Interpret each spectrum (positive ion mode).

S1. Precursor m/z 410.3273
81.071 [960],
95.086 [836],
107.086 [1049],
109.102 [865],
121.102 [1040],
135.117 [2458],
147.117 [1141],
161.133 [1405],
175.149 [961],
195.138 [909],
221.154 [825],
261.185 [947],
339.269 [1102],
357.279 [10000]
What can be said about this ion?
Level 3: C24H40O4 | [M+NH4]+ | Deoxycholic acid or isomer | CC(CCC(=O)O)C1CCC2C3CCC4CC(O)CCC4(C)C3CC(O)C12C Alternative with the same formula: ChenoDeoxyCholic acid (CC(CCC(=O)O)C1CCC2C3C(O)CC4CC(O)CCC4(C)C3CCC12C). Compound class: Lipids and lipid-like molecules / Steroids and steroid derivatives. Elutes at 894 s.
Peaks:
- m/z 357.279 C24H37O2+
- m/z 339.269 C24H35O+
- m/z 221.154 C14H21O2+
- m/z 195.138 C12H19O2+
- m/z 175.149 C13H19+
- m/z 161.133 C12H17+
- m/z 147.117 C11H15+
- m/z 135.117 C10H15+
- m/z 121.102 C9H13+
- m/z 109.102 C8H13+
- m/z 107.086 C8H11+
- m/z 95.086 C7H11+
- m/z 81.071 C6H9+

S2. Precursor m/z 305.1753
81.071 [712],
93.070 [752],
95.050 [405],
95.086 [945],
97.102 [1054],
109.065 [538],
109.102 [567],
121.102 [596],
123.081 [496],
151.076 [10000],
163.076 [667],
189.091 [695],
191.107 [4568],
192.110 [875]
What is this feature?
Composition C18H25O4+; not identified further. Likely class: Benzopyrans. Elutes at 895 s.
Peaks:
- m/z 191.107 C12H15O2+
- m/z 163.076 C10H11O2+
- m/z 151.076 C9H11O2+
- m/z 123.081 C8H11O+
- m/z 121.102 C9H13+
- m/z 109.102 C8H13+
- m/z 109.065 C7H9O+
- m/z 97.102 C7H13+
- m/z 95.086 C7H11+
- m/z 95.050 C6H7O+
- m/z 93.070 C7H9+
- m/z 81.071 C6H9+

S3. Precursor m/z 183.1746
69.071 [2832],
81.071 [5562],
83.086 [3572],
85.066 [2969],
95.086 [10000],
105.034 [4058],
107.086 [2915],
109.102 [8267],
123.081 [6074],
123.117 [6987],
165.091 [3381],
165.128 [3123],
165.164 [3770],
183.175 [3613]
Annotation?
Composition C12H23O+; not identified further. Elutes at 895 s.
Peaks:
- m/z 183.175 C12H23O+ (precursor)
- m/z 165.164 C12H21+
- m/z 123.117 C9H15+
- m/z 109.102 C8H13+
- m/z 95.086 C7H11+
- m/z 85.066 C5H9O+
- m/z 83.086 C6H11+
- m/z 81.071 C6H9+
- m/z 69.071 C5H9+

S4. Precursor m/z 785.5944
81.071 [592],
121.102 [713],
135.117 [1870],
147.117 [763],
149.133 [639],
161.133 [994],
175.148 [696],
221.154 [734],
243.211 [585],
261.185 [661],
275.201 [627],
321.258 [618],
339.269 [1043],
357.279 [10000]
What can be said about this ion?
Composition C48H81O8+; not identified further. Likely class: Steroids and steroid derivatives. Elutes at 896 s.
Chance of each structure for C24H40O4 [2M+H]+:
- 0.30 Deoxycholic acid, CC(CCC(=O)O)C1CCC2C3CCC4CC(O)CCC4(C)C3CC(O)C12C
- 0.14 ChenoDeoxyCholic acid, CC(CCC(=O)O)C1CCC2C3C(O)CC4CC(O)CCC4(C)C3CCC12C
- 0.07 Hyodeoxycholic acid, CC(CCC(=O)O)C1CCC2C3CC(O)C4CC(O)CCC4(C)C3CCC12C
- 0.04 1beta,3alpha-Dihydroxy-5beta-cholan-24-oic Acid, CC(CCC(=O)O)C1CCC2C3CCC4CC(O)CC(O)C4(C)C3CCC12C
- 0.04 CC(CCC(=O)O)C1CCC2C3CCC4CC(O)CCC4(C)C3C(O)CC12C
- 0.41 none of these
Peaks:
- m/z 357.279 C24H37O2+
- m/z 339.269 C24H35O+
- m/z 321.258 C24H33+
- m/z 275.201 C18H27O2+
- m/z 261.185 C17H25O2+
- m/z 243.211 C18H27+
- m/z 221.154 C14H21O2+
- m/z 175.148 C13H19+
- m/z 161.133 C12H17+
- m/z 149.133 C11H17+
- m/z 147.117 C11H15+
- m/z 135.117 C10H15+
- m/z 121.102 C9H13+
- m/z 81.071 C6H9+

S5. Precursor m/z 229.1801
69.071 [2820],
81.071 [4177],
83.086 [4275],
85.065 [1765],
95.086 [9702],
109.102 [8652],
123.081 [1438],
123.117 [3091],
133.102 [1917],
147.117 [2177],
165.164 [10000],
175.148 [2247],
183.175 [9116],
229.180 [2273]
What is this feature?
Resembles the [M+H-H2O]+ spectrum of Dodecanedioic acid (O=C(O)CCCCCCCCCCC(=O)O, m/z 213.1485); the precursor differs by +CH4. 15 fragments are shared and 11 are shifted. That gives C13H25O3+. The formula is firmer than the structure. Elutes at 896 s.
Peaks:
- m/z 229.180 C13H25O3+ (precursor)
- m/z 183.175 C12H23O+
- m/z 175.148 C13H19+
- m/z 165.164 C12H21+
- m/z 147.117 C11H15+
- m/z 133.102 C10H13+
- m/z 123.117 C9H15+
- m/z 109.102 C8H13+
- m/z 95.086 C7H11+
- m/z 85.065 C5H9O+
- m/z 83.086 C6H11+
- m/z 81.071 C6H9+
- m/z 69.071 C5H9+

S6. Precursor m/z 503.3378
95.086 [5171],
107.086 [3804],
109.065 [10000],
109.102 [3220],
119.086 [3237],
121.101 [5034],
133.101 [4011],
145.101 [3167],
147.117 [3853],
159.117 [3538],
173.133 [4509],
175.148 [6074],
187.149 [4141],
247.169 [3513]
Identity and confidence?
Composition C30H47O6+; not identified further. Elutes at 896 s.
Peaks:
- m/z 247.169 C16H23O2+
- m/z 187.149 C14H19+
- m/z 175.148 C13H19+
- m/z 173.133 C13H17+
- m/z 159.117 C12H15+
- m/z 147.117 C11H15+
- m/z 145.101 C11H13+
- m/z 133.101 C10H13+
- m/z 121.101 C9H13+
- m/z 119.086 C9H11+
- m/z 109.102 C8H13+
- m/z 109.065 C7H9O+
- m/z 107.086 C8H11+
- m/z 95.086 C7H11+

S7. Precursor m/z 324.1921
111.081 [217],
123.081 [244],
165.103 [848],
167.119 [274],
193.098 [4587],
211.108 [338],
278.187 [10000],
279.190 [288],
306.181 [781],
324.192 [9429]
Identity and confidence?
C16H26N3O4+; most likely C16H25N3O4 as [M+H]+. No structure assigned. Likely class: Carboxylic acids and derivatives. Elutes at 898 s.
Peaks:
- m/z 324.192 C16H26N3O4+ (precursor)
- m/z 306.181 C16H24N3O3+
- m/z 278.187 C15H24N3O2+
- m/z 193.098 C10H13N2O2+
- m/z 165.103 C9H13N2O+

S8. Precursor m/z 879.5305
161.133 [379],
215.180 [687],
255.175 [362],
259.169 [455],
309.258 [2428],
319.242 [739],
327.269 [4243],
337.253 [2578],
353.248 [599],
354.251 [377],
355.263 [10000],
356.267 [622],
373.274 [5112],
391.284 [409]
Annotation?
Not annotated. Elutes at 901 s.

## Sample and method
Source: Mus musculus
Acquired on: Q-Exactive
Study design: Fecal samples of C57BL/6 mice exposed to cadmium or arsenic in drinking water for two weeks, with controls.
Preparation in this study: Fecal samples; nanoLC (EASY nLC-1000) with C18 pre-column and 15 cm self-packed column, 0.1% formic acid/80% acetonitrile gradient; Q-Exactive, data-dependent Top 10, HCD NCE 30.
Sample metadata: method: nanoLC Q-Exactive positive DDA; medium: drinking water; material: feces; time: 2 weeks exposure; strain: C57BL/6
Study: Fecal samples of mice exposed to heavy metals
